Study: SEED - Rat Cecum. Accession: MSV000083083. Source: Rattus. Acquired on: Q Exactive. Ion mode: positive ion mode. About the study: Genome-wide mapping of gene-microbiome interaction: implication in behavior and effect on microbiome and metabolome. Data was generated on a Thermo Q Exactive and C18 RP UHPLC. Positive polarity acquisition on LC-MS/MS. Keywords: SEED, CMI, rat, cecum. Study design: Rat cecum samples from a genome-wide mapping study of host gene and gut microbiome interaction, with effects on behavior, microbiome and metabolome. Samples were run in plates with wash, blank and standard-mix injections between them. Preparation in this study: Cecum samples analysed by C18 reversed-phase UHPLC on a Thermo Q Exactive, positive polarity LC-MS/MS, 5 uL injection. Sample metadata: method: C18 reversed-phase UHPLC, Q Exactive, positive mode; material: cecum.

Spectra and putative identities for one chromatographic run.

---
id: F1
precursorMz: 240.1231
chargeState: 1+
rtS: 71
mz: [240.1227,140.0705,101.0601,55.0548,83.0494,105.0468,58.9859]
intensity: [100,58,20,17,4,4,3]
annotation: ["C12H18NO4+ (precursor)","C7H10NO2+","C5H9O2+","C4H7+","C5H7O+",null,null]
Result: Ion formula C12H18NO4+; adduct and structure open.
Possible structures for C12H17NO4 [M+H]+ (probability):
  CCc1c(O)c(=O)ccn1CCCCC(=O)O (in silico), p=17%
  something else, p=83%

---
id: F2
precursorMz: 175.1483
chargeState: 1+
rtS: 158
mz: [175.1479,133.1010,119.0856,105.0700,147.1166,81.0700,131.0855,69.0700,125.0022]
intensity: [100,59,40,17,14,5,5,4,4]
annotation: ["C13H19+ (precursor)","C10H13+","C9H11+","C8H9+","C11H15+","C6H9+","C10H11+","C5H9+",null]
Result: Ion formula C13H19+; adduct and structure open.
Possible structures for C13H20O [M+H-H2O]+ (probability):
  2,5,5-trimethyl-1,3,6,7-tetrahydronaphthalen-2-ol, CC1(O)CC=C2C(=CCCC2(C)C)C1, p=12%
  CC1=CC2=CC(O)CC(C)(C)C2CC1 (in silico), p=3%
  something else, p=85%

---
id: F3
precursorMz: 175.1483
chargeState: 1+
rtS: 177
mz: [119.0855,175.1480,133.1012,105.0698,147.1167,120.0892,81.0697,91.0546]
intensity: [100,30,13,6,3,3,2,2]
annotation: ["C9H11+","C13H19+ (precursor)","C10H13+","C8H9+",null,null,null,null]
Result: Ion formula C13H19+; adduct and structure open.

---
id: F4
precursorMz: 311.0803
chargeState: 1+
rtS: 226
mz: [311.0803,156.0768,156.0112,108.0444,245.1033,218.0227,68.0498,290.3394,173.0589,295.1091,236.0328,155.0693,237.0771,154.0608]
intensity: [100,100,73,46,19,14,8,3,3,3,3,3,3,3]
annotation: ["C12H15N4O4S+ (precursor)","C6H10N3O2+ (*Nc1cc(OC)nc(OC)n1)","C6H6NO2S+ (*S(=O)(=O)c1ccc(N)cc1)","C6H6NO+","C12H13N4O2+","C6H8N3O4S+ (*S(=O)(=O)Nc1cc(OC)nc(OC)n1)",null,null,null,null,null,null,null,null]
Result: Level 2: Sulfadimethoxine | C12H14N4O4S | [M+H]+ | COc1cc(NS(=O)(=O)c2ccc(N)cc2)nc(OC)n1 No standard was run, so an isomer is possible. Class: Benzene and substituted derivatives.

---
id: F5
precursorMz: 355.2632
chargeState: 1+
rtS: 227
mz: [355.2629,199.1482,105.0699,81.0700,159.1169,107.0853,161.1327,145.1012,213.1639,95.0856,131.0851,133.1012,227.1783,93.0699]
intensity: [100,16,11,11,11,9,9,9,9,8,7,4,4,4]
annotation: ["C24H35O2+ (precursor)","C15H19+","C8H9+","C6H9+","C12H15+","C8H11+","C12H17+","C11H13+","C16H21+","C7H11+","C10H11+","C10H13+",null,"C7H9+"]
Result: Ion formula C24H35O2+; adduct and structure open. Likely class: Steroids and steroid derivatives.

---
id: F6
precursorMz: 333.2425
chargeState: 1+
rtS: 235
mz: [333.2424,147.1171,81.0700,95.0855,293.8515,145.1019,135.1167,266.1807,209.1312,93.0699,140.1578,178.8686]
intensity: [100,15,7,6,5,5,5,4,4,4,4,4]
annotation: ["C21H33O3+ (precursor)","C11H15+","C6H9+","C7H11+",null,"C11H13+","C10H15+",null,null,"C7H9+",null,null]
Result: Ion formula C21H33O3+; adduct and structure open.
Possible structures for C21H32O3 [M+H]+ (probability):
  CC(=O)OC1CCC2C3CCC4=CC(O)CCC4(C)C3CCC12C, p=22%
  5beta-dihydrodeoxycorticosterone, CC12CCC(=O)CC1CCC1C2CCC2(C)C(C(=O)CO)CCC12, p=17%
  CC(=O)OC1CCC2C3CC(=O)C4CCCCC4(C)C3CCC12C, p=6%
  etienic acid methyl ester, COC(=O)C1CCC2C3CC=C4CC(O)CCC4(C)C3CCC12C, p=4%
  something else, p=51%

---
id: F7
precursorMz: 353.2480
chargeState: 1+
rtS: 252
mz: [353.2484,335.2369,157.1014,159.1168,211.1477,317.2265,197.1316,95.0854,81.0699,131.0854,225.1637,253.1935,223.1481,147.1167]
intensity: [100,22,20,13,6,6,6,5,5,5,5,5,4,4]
annotation: ["C24H33O2+ (precursor)","C24H31O+","C12H13+","C12H15+","C16H19+","C24H29+","C15H17+","C7H11+","C6H9+","C10H11+","C17H21+",null,"C17H19+","C11H15+"]
Result: Ion formula C24H33O2+; adduct and structure open.

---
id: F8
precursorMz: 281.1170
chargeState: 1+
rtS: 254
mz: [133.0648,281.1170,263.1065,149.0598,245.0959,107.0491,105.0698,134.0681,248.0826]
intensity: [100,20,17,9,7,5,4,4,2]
annotation: ["C9H9O+","C18H17O3+ (precursor)","C18H15O2+","C9H9O2+","C18H13O+","C7H7O+","C8H9+",null,null]
Result: Ion formula C18H17O3+; adduct and structure open. Likely class: Furanoid lignans.
Possible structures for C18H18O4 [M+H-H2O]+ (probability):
  Enterolactone, O=C1OCC(Cc2cccc(O)c2)C1Cc1cccc(O)c1, p=30%
  something else, p=70%

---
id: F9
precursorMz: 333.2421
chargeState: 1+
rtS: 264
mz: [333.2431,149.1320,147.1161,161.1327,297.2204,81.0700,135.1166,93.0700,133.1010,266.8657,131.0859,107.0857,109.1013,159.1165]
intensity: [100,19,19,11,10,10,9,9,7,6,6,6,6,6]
annotation: ["C21H33O3+ (precursor)","C11H17+","C11H15+","C12H17+","C21H29O+","C6H9+","C10H15+","C7H9+","C10H13+",null,"C10H11+","C8H11+","C8H13+","C12H15+"]
Result: Ion formula C21H33O3+; adduct and structure open.
Possible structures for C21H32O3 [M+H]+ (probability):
  Alfaxalone, CC(=O)C1CCC2C3CCC4CC(O)CCC4(C)C3C(=O)CC12C, p=50%
  CC12CCC(O)CC1CCC1C2=CCC2(C)C(C(=O)CO)CCC12, p=15%
  CC(=O)C12OC1CC1C3CCC4CC(O)CCC4(C)C3CCC12C, p=4%
  CC12CC3OC3CC1CCC1C2CCC2(C)C(C(=O)CO)CCC12, p=3%
  something else, p=28%

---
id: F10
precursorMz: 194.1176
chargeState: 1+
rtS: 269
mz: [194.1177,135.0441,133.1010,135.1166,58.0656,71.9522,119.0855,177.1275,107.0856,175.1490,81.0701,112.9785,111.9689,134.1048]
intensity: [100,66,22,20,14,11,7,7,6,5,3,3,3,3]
annotation: ["C11H16NO2+ (precursor)","C8H7O2+","C10H13+","C10H15+","C3H8N+",null,"C9H11+",null,"C8H11+",null,"C6H9+",null,null,null]
Result: Ion formula C11H16NO2+; adduct and structure open.
Possible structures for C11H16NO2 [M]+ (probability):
  (4-carboxyphenyl)methyl-trimethylazanium, C[N+](C)(C)Cc1ccc(C(=O)O)cc1, p=30%
  something else, p=70%

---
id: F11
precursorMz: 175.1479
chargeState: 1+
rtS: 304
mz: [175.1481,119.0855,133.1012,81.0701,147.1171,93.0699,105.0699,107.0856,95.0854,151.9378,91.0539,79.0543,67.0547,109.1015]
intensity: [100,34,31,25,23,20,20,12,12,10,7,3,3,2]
annotation: ["C13H19+ (precursor)","C9H11+","C10H13+","C6H9+","C11H15+","C7H9+","C8H9+","C8H11+","C7H11+",null,"C7H7+","C6H7+","C5H7+","C8H13+"]
Result: Ion formula C13H19+; adduct and structure open.

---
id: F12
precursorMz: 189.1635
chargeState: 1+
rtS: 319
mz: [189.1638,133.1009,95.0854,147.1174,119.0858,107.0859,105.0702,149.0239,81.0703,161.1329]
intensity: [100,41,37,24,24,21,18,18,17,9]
annotation: ["C14H21+ (precursor)","C10H13+","C7H11+","C11H15+","C9H11+","C8H11+","C8H9+",null,"C6H9+","C12H17+"]
Result: Ion formula C14H21+; adduct and structure open.

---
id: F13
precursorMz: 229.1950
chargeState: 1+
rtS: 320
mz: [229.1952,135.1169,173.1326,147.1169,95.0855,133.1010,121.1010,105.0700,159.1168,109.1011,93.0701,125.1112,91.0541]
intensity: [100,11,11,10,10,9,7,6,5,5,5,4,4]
annotation: ["C17H25+ (precursor)","C10H15+","C13H17+","C11H15+","C7H11+","C10H13+","C9H13+","C8H9+","C12H15+","C8H13+","C7H9+",null,"C7H7+"]
Result: Ion formula C17H25+; adduct and structure open.

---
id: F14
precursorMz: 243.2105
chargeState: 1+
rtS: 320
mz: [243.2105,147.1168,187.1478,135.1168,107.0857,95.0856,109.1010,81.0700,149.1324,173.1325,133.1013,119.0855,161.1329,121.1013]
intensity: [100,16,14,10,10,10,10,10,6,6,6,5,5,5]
annotation: ["C18H27+ (precursor)","C11H15+","C14H19+","C10H15+","C8H11+","C7H11+","C8H13+","C6H9+","C11H17+","C13H17+","C10H13+","C9H11+","C12H17+","C9H13+"]
Result: Ion formula C18H27+; adduct and structure open.

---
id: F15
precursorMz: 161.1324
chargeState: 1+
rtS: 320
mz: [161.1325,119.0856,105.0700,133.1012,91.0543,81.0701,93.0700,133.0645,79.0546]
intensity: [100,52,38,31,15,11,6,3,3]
annotation: ["C12H17+ (precursor)","C9H11+","C8H9+","C10H13+","C7H7+","C6H9+","C7H9+",null,"C6H7+"]
Result: Ion formula C12H17+; adduct and structure open.

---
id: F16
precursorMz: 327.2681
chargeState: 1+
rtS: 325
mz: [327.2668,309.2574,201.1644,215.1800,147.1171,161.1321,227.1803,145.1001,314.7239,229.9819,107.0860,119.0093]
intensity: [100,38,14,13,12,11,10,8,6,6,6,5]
annotation: ["C23H35O+ (precursor)","C23H33+","C15H21+","C16H23+","C11H15+","C12H17+","C17H23+",null,null,null,"C8H11+",null]
Result: Ion formula C23H35O+; adduct and structure open. Likely class: Steroids and steroid derivatives.

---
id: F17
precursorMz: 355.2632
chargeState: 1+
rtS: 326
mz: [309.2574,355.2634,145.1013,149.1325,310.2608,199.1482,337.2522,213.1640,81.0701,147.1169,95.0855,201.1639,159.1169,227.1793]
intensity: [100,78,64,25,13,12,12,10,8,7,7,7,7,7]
annotation: ["C23H33+","C24H35O2+ (precursor)","C11H13+","C11H17+",null,"C15H19+","C24H33O+","C16H21+","C6H9+","C11H15+","C7H11+","C15H21+","C12H15+","C17H23+"]
Result: Ion formula C24H35O2+; adduct and structure open. Likely class: Steroids and steroid derivatives.

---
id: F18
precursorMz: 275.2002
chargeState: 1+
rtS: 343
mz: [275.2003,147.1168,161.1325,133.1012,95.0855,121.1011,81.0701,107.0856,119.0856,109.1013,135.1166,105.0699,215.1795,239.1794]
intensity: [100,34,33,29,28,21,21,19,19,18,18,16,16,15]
annotation: ["C18H27O2+ (precursor)","C11H15+","C12H17+","C10H13+","C7H11+","C9H13+","C6H9+","C8H11+","C9H11+","C8H13+","C10H15+","C8H9+","C16H23+","C18H23+"]
Result: Ion formula C18H27O2+; adduct and structure open. Likely class: Fatty Acyls.

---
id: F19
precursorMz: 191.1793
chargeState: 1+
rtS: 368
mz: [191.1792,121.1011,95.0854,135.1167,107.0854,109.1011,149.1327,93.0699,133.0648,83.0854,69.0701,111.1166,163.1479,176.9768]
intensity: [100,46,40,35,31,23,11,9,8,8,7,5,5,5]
annotation: ["C14H23+ (precursor)","C9H13+","C7H11+","C10H15+","C8H11+","C8H13+","C11H17+","C7H9+",null,"C6H11+","C5H9+","C8H15+","C12H19+",null]
Result: Ion formula C14H23+; adduct and structure open.

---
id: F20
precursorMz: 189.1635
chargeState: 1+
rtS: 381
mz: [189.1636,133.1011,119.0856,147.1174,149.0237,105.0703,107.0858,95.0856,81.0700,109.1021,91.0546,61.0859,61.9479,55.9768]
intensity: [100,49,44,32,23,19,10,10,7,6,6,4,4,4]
annotation: ["C14H21+ (precursor)","C10H13+","C9H11+","C11H15+",null,"C8H9+","C8H11+","C7H11+","C6H9+","C8H13+","C7H7+",null,null,null]
Result: Ion formula C14H21+; adduct and structure open.
Possible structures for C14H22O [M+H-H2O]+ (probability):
  C=C(C)C1CCC2(C)CCC(O)C=C2C1, p=9%
  CC1(O)CCC2C=CCC3C(C21)C3(C)C (in silico), p=3%
  CC1=CC2(C=CC(C)O2)C(C(C)C)CC1, p=3%
  something else, p=85%
